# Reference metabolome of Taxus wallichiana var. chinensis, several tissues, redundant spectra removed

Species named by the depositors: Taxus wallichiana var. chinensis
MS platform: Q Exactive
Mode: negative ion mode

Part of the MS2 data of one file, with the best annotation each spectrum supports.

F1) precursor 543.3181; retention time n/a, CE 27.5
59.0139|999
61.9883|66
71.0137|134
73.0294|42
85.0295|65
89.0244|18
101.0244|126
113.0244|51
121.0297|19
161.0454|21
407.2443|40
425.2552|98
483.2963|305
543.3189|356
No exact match. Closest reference: Darutoside, CC1(C(O)CO)C=C2CCC3C(C)(C)C(OC4OC(CO)C(O)C(O)C4O)CCC3(C)C2CC1 ([M+HCOO]- 529.3018), shifted by +14.0157 (+CH2). That gives C27H46O8 ([M+HCOO]-). Reads as one more CH2 (methylated form or homolog). The formula is firmer than the structure.
Peak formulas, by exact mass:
m/z 59.0139 C2H3O2-
m/z 71.0137 C3H3O2-
m/z 73.0294 C3H5O2-
m/z 85.0295 C4H5O2-
m/z 101.0244 C4H5O3-
m/z 113.0244 C5H5O3-
m/z 161.0454 C6H9O5-
m/z 483.2963 C26H43O8- (loss of C2H4O2)
m/z 543.3189 C28H47O10- precursor

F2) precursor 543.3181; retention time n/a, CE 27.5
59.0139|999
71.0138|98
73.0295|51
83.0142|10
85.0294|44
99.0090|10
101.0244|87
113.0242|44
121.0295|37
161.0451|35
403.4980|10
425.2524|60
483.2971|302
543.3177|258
Level 3: related to the [M+HCOO]- ion of Darutoside, CC1(C(O)CO)C=C2CCC3C(C)(C)C(OC4OC(CO)C(O)C(O)C4O)CCC3(C)C2CC1, with +CH2 (+14.0157 Da). Likely C27H46O8, observed as [M+HCOO]-. Likely change: one more CH2 (methylated form or homolog).
Peak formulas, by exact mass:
m/z 59.0139 C2H3O2-
m/z 71.0138 C3H3O2-
m/z 73.0295 C3H5O2-
m/z 83.0142 C4H3O2-
m/z 85.0294 C4H5O2-
m/z 101.0244 C4H5O3-
m/z 113.0242 C5H5O3-
m/z 161.0451 C6H9O5-
m/z 483.2971 C26H43O8- (loss of C2H4O2)
m/z 543.3177 C28H47O10- precursor

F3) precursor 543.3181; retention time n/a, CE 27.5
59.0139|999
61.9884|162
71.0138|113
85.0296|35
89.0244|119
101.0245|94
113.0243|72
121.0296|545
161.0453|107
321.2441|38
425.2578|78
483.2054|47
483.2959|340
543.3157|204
Ion formula C28H47O10-; adduct and structure open. Likely class: Prenol lipids.
Peak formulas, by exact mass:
m/z 59.0139 C2H3O2-
m/z 71.0138 C3H3O2-
m/z 89.0244 C3H5O3-
m/z 101.0245 C4H5O3-
m/z 113.0243 C5H5O3-
m/z 121.0296 C7H5O2-
m/z 161.0453 C6H9O5-
m/z 483.2959 C26H43O8- (loss of C2H4O2)
m/z 543.3157 C28H47O10- precursor

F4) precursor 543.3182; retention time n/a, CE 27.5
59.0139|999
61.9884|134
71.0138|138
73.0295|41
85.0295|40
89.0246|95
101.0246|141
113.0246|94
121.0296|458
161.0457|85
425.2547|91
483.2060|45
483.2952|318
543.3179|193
Ion formula C28H47O10-; adduct and structure open. Likely class: Prenol lipids.
Peak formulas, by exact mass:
m/z 59.0139 C2H3O2-
m/z 71.0138 C3H3O2-
m/z 73.0295 C3H5O2-
m/z 85.0295 C4H5O2-
m/z 89.0246 C3H5O3-
m/z 101.0246 C4H5O3-
m/z 113.0246 C5H5O3-
m/z 121.0296 C7H5O2-
m/z 161.0457 C6H9O5-
m/z 425.2547 C23H37O7-
m/z 543.3179 C28H47O10- precursor

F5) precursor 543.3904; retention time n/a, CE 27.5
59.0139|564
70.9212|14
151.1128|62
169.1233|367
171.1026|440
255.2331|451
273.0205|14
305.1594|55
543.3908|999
Ion formula probably C30H55O8-.
Peak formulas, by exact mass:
m/z 59.0139 C2H3O2-
m/z 151.1128 C10H15O-
m/z 169.1233 C10H17O2-
m/z 171.1026 C9H15O3-
m/z 255.2331 C16H31O2-
m/z 543.3908 C30H55O8- precursor

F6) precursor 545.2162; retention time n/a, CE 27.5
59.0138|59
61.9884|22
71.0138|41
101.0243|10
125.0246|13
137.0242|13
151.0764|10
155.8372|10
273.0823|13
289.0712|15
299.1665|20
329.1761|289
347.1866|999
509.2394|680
Level 3: related to the [M+Cl]- ion of 2-[(3R)-1,7-bis(3,4-dihydroxyphenyl)heptan-3-yl]oxy-6-(hydroxymethyl)oxane-3,4,5-triol, OCC1OC(OC(CCCCc2ccc(O)c(O)c2)CCc2ccc(O)c(O)c2)C(O)C(O)C1O, with +CH4 (+16.0313 Da). Likely C26H38O10, observed as [M+Cl]-. Treat the relationship as a lead only.
Peak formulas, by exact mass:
m/z 59.0138 C2H3O2-
m/z 71.0138 C3H3O2-
m/z 101.0243 C4H5O3-
m/z 151.0764 C9H11O2-
m/z 329.1761 C20H25O4-
m/z 347.1866 C20H27O5-
m/z 509.2394 C26H37O10- (loss of HCl)

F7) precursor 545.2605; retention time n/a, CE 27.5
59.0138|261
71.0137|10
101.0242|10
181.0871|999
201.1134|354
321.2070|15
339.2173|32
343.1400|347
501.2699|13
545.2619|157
Ion formula C26H41O12-; adduct and structure open. Likely class: Prenol lipids.
Peak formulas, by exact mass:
m/z 59.0138 C2H3O2-
m/z 181.0871 C10H13O3-
m/z 201.1134 C10H17O4-
m/z 343.1400 C16H23O8-
m/z 545.2619 C26H41O12- precursor

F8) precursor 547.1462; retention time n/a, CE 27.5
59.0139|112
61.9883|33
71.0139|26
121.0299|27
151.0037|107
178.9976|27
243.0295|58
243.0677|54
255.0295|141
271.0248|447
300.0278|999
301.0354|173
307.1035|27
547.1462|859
Likely formula C26H28O13 ([M-H]-, ion C26H27O13-).
Peak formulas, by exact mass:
m/z 59.0139 C2H3O2-
m/z 243.0295 C13H7O5-
m/z 300.0278 C15H8O7-•
m/z 301.0354 C15H9O7-
m/z 547.1462 C26H27O13- precursor

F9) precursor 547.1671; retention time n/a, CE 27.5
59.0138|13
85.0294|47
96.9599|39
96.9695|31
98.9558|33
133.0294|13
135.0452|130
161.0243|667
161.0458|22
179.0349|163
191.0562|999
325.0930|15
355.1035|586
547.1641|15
Ion formula C23H31O15-; adduct and structure open.
Peak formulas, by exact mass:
m/z 85.0294 C4H5O2-
m/z 135.0452 C8H7O2-
m/z 161.0243 C9H5O3-
m/z 179.0349 C9H7O4-
m/z 191.0562 C7H11O6-
m/z 355.1035 C16H19O9-
m/z 547.1641 C23H31O15- precursor

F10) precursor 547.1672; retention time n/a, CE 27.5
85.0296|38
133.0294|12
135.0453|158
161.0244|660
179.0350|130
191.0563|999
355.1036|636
Ion formula C23H31O15-; adduct and structure open.
Peak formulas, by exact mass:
m/z 135.0453 C8H7O2-
m/z 161.0244 C9H5O3-
m/z 179.0350 C9H7O4-
m/z 191.0563 C7H11O6-
m/z 355.1036 C16H19O9-

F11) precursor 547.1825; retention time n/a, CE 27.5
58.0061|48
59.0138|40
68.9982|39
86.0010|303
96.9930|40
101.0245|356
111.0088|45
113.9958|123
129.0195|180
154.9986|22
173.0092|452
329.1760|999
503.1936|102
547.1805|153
Best formula C27H32O12 as [M-H]-; not identified further.
Peak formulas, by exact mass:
m/z 59.0138 C2H3O2-
m/z 96.9930 C4HO3-
m/z 101.0245 C4H5O3-
m/z 111.0088 C5H3O3-
m/z 113.9958 C4H2O4-•
m/z 129.0195 C5H5O4-
m/z 173.0092 C6H5O6-
m/z 329.1760 C20H25O4-
m/z 503.1936 C26H31O10- (loss of CO2)
m/z 547.1805 C27H31O12- precursor

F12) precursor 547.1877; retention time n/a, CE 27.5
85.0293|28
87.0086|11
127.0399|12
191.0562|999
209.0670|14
Unknown.

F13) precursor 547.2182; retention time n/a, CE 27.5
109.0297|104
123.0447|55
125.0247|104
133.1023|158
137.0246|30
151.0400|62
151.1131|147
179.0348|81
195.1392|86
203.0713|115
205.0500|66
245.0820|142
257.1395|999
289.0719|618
Ion formula probably C28H35O11-.
Peak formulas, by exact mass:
m/z 109.0297 C6H5O2-
m/z 123.0447 C7H7O2-
m/z 125.0247 C6H5O3-
m/z 133.1023 C10H13-
m/z 151.0400 C8H7O3-
m/z 151.1131 C10H15O-
m/z 179.0348 C9H7O4-
m/z 195.1392 C12H19O2-
m/z 203.0713 C12H11O3-
m/z 205.0500 C11H9O4-
m/z 245.0820 C14H13O4-
m/z 257.1395 C13H21O5-
m/z 289.0719 C15H13O6-

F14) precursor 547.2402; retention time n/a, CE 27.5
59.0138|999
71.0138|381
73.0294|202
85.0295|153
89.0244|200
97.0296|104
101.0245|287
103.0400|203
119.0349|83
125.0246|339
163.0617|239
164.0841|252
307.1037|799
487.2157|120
Likely formula C23H36O11 ([M+CH3COO]-, ion C25H39O13-).
Candidates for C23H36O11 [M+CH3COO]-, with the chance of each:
COc1cc(C)c(OC2OC(COC3OC(C)C(O)C(O)C3O)C(O)C(O)C2O)cc1C(C)C (30%)
COc1cc(C(C)C)c(OC2OC(COC3OC(C)C(O)C(O)C3O)C(O)C(O)C2O)cc1C (in silico) (8%)
something else (62%)
Peak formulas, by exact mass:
m/z 59.0138 C2H3O2-
m/z 71.0138 C3H3O2-
m/z 73.0294 C3H5O2-
m/z 85.0295 C4H5O2-
m/z 89.0244 C3H5O3-
m/z 97.0296 C5H5O2-
m/z 101.0245 C4H5O3-
m/z 103.0400 C4H7O3-
m/z 119.0349 C4H7O4-
m/z 125.0246 C6H5O3-
m/z 163.0617 C6H11O5-
m/z 164.0841 C10H12O2-•
m/z 307.1037 C12H19O9-

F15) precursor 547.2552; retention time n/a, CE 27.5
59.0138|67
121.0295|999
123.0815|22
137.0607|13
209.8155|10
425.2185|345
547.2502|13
Ion formula C29H39O10-; adduct and structure open.
Peak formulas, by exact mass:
m/z 59.0138 C2H3O2-
m/z 121.0295 C7H5O2-
m/z 425.2185 C22H33O8-
m/z 547.2502 C29H39O10- precursor

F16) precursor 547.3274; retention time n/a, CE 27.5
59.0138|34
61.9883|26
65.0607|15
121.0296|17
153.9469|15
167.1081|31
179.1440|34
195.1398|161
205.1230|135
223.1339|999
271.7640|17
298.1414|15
Ion formula probably C31H47O8-.
Peak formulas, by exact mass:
m/z 195.1398 C12H19O2-
m/z 205.1230 C13H17O2-
m/z 223.1339 C13H19O3-

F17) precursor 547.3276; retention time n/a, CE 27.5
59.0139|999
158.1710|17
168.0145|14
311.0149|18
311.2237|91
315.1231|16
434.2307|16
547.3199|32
Ion formula C31H47O8-; adduct and structure open.
Peak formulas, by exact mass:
m/z 59.0139 C2H3O2-
m/z 311.2237 C18H31O4-

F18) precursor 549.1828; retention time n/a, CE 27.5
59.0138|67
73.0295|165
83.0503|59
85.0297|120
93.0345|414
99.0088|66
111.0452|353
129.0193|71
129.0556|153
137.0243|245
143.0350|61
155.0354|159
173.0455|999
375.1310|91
Ion formula C23H33O15-; adduct and structure open.
Peak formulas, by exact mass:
m/z 59.0138 C2H3O2-
m/z 73.0295 C3H5O2-
m/z 83.0503 C5H7O-
m/z 85.0297 C4H5O2-
m/z 93.0345 C6H5O-
m/z 99.0088 C4H3O3-
m/z 111.0452 C6H7O2-
m/z 129.0193 C5H5O4-
m/z 129.0556 C6H9O3-
m/z 137.0243 C7H5O3-
m/z 143.0350 C6H7O4-
m/z 155.0354 C7H7O4-
m/z 173.0455 C7H9O5-
m/z 375.1310 C16H23O10-

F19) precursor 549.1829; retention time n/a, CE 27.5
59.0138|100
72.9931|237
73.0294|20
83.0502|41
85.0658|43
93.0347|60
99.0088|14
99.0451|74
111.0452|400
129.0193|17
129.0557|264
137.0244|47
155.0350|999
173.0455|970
Ion formula C23H33O15-; adduct and structure open.
Peak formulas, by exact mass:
m/z 59.0138 C2H3O2-
m/z 72.9931 C2HO3-
m/z 83.0502 C5H7O-
m/z 85.0658 C5H9O-
m/z 93.0347 C6H5O-
m/z 99.0451 C5H7O2-
m/z 111.0452 C6H7O2-
m/z 129.0557 C6H9O3-
m/z 137.0244 C7H5O3-
m/z 155.0350 C7H7O4-
m/z 173.0455 C7H9O5-

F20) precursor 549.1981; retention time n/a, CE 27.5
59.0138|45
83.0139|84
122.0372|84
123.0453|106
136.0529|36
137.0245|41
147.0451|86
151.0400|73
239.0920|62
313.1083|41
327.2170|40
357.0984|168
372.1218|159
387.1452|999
Likely formula C27H34O12 ([M-H]-, ion C27H33O12-). Likely class: Lignan glycosides.
Peak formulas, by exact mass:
m/z 59.0138 C2H3O2-
m/z 83.0139 C4H3O2-
m/z 123.0453 C7H7O2-
m/z 137.0245 C7H5O3-
m/z 147.0451 C9H7O2-
m/z 151.0400 C8H7O3-
m/z 239.0920 C12H15O5-
m/z 313.1083 C18H17O5-
m/z 357.0984 C19H17O7-
m/z 372.1218 C20H20O7-•
m/z 387.1452 C21H23O7-

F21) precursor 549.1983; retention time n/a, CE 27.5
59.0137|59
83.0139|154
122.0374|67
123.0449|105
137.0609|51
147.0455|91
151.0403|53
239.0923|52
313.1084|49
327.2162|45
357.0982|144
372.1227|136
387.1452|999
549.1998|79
Likely formula C27H34O12 ([M-H]-, ion C27H33O12-). Likely class: Lignan glycosides.
Peak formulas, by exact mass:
m/z 59.0137 C2H3O2-
m/z 83.0139 C4H3O2-
m/z 123.0449 C7H7O2-
m/z 137.0609 C8H9O2-
m/z 147.0455 C9H7O2-
m/z 151.0403 C8H7O3-
m/z 239.0923 C12H15O5-
m/z 313.1084 C18H17O5-
m/z 357.0982 C19H17O7-
m/z 372.1227 C20H20O7-•
m/z 387.1452 C21H23O7-
m/z 549.1998 C27H33O12- precursor

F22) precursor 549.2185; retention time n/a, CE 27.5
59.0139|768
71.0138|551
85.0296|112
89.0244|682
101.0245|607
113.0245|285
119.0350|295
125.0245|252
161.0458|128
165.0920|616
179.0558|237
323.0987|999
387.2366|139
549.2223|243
Likely formula C22H34O12 ([M+CH3COO]-, ion C24H37O14-).
Candidates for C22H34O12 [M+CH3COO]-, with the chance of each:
Cc1cc(OC2OC(COC3OC(CO)C(O)C(O)C3O)C(O)C(O)C2O)c(C(C)C)cc1O (in silico) (6%)
jasminoside R, CC1=C(C(=O)OC2OC(COC3OC(CO)C(O)C(O)C3O)C(O)C(O)C2O)C(C)(C)CC=C1 (5%)
something else (89%)
Peak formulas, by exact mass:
m/z 59.0139 C2H3O2-
m/z 71.0138 C3H3O2-
m/z 85.0296 C4H5O2-
m/z 89.0244 C3H5O3-
m/z 101.0245 C4H5O3-
m/z 113.0245 C5H5O3-
m/z 119.0350 C4H7O4-
m/z 125.0245 C6H5O3-
m/z 161.0458 C6H9O5-
m/z 165.0920 C10H13O2-
m/z 179.0558 C6H11O6-
m/z 323.0987 C12H19O10-
m/z 549.2223 C24H37O14- precursor

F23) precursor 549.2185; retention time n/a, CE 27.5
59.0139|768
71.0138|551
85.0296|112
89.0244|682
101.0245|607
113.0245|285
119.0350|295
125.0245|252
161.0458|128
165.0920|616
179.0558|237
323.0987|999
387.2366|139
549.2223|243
Likely formula C22H34O12 ([M+CH3COO]-, ion C24H37O14-).
Candidates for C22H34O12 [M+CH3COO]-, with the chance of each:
Cc1cc(OC2OC(COC3OC(CO)C(O)C(O)C3O)C(O)C(O)C2O)c(C(C)C)cc1O (in silico) (6%)
jasminoside R, CC1=C(C(=O)OC2OC(COC3OC(CO)C(O)C(O)C3O)C(O)C(O)C2O)C(C)(C)CC=C1 (5%)
something else (89%)
Peak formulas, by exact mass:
m/z 59.0139 C2H3O2-
m/z 71.0138 C3H3O2-
m/z 85.0296 C4H5O2-
m/z 89.0244 C3H5O3-
m/z 101.0245 C4H5O3-
m/z 113.0245 C5H5O3-
m/z 119.0350 C4H7O4-
m/z 125.0245 C6H5O3-
m/z 161.0458 C6H9O5-
m/z 165.0920 C10H13O2-
m/z 179.0558 C6H11O6-
m/z 323.0987 C12H19O10-
m/z 549.2223 C24H37O14- precursor

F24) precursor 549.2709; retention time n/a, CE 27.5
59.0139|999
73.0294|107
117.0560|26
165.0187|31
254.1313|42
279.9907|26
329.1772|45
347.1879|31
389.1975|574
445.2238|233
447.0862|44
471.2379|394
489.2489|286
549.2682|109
Ion formula C29H41O10-; adduct and structure open.
Peak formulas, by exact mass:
m/z 59.0139 C2H3O2-
m/z 73.0294 C3H5O2-
m/z 389.1975 C22H29O6-
m/z 445.2238 C25H33O7-
m/z 471.2379 C27H35O7- (loss of C2H6O3)
m/z 489.2489 C27H37O8- (loss of C2H4O2)
m/z 549.2682 C29H41O10- precursor

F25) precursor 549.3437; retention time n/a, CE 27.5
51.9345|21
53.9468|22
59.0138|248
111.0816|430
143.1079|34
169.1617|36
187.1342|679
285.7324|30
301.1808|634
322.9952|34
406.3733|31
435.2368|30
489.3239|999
Ion formula C31H49O8-; adduct and structure open. Likely class: Steroids and steroid derivatives.
Peak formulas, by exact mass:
m/z 59.0138 C2H3O2-
m/z 111.0816 C7H11O-
m/z 187.1342 C10H19O3-
m/z 301.1808 C19H25O3-
m/z 489.3239 C29H45O6- (loss of C2H4O2)

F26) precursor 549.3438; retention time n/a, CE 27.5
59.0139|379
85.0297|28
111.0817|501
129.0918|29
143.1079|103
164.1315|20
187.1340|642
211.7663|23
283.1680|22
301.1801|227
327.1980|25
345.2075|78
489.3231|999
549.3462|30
Ion formula C31H49O8-; adduct and structure open. Likely class: Steroids and steroid derivatives.
Peak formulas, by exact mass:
m/z 59.0139 C2H3O2-
m/z 111.0817 C7H11O-
m/z 143.1079 C8H15O2-
m/z 187.1340 C10H19O3-
m/z 345.2075 C21H29O4-
m/z 489.3231 C29H45O6- (loss of C2H4O2)
m/z 549.3462 C31H49O8- precursor

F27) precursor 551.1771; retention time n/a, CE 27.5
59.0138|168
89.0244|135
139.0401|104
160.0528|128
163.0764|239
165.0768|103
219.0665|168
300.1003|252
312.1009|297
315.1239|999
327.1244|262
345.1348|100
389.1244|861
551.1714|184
Likely formula C26H32O13 ([M-H]-, ion C26H31O13-).
Peak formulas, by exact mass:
m/z 59.0138 C2H3O2-
m/z 89.0244 C3H5O3-
m/z 139.0401 C7H7O3-
m/z 160.0528 C10H8O2-•
m/z 163.0764 C10H11O2-
m/z 165.0768 C6H13O5-
m/z 219.0665 C12H11O4-
m/z 300.1003 C17H16O5-•
m/z 312.1009 C18H16O5-•
m/z 315.1239 C18H19O5-
m/z 327.1244 C19H19O5-
m/z 345.1348 C19H21O6-
m/z 389.1244 C20H21O8-
m/z 551.1714 C26H31O13- precursor

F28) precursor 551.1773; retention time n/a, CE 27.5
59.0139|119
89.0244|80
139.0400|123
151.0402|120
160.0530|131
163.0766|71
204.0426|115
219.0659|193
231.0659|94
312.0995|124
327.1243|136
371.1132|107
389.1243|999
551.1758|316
Likely formula C26H32O13 ([M-H]-, ion C26H31O13-).
Peak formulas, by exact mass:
m/z 59.0139 C2H3O2-
m/z 89.0244 C3H5O3-
m/z 139.0400 C7H7O3-
m/z 151.0402 C8H7O3-
m/z 160.0530 C10H8O2-•
m/z 163.0766 C10H11O2-
m/z 204.0426 C11H8O4-•
m/z 219.0659 C12H11O4-
m/z 231.0659 C13H11O4-
m/z 327.1243 C19H19O5-
m/z 371.1132 C20H19O7-
m/z 389.1243 C20H21O8-
m/z 551.1758 C26H31O13- precursor

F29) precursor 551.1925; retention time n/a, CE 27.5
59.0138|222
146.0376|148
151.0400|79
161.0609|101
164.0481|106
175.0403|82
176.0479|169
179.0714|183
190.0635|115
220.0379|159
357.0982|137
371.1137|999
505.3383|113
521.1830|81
Ion formula probably C30H31O10-.
Peak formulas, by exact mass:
m/z 59.0138 C2H3O2-
m/z 146.0376 C9H6O2-•
m/z 151.0400 C8H7O3-
m/z 161.0609 C10H9O2-
m/z 164.0481 C9H8O3-•
m/z 175.0403 C10H7O3-
m/z 176.0479 C10H8O3-•
m/z 179.0714 C10H11O3-
m/z 190.0635 C11H10O3-•
m/z 220.0379 C11H8O5-•
m/z 357.0982 C19H17O7-
m/z 371.1137 C20H19O7-
m/z 521.1830 C29H29O9- (loss of CH2O)

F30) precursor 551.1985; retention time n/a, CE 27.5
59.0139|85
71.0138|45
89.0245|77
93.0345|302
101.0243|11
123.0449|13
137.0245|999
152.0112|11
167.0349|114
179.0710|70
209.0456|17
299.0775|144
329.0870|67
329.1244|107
C23H35O15- fits the precursor and fragments; [M+HCOO]- of C22H34O13. Structure not assigned.
Peak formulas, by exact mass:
m/z 59.0139 C2H3O2-
m/z 71.0138 C3H3O2-
m/z 89.0245 C3H5O3-
m/z 93.0345 C6H5O-
m/z 137.0245 C7H5O3-
m/z 167.0349 C8H7O4-
m/z 179.0710 C10H11O3-
m/z 299.0775 C13H15O8-
m/z 329.1244 C15H21O8-
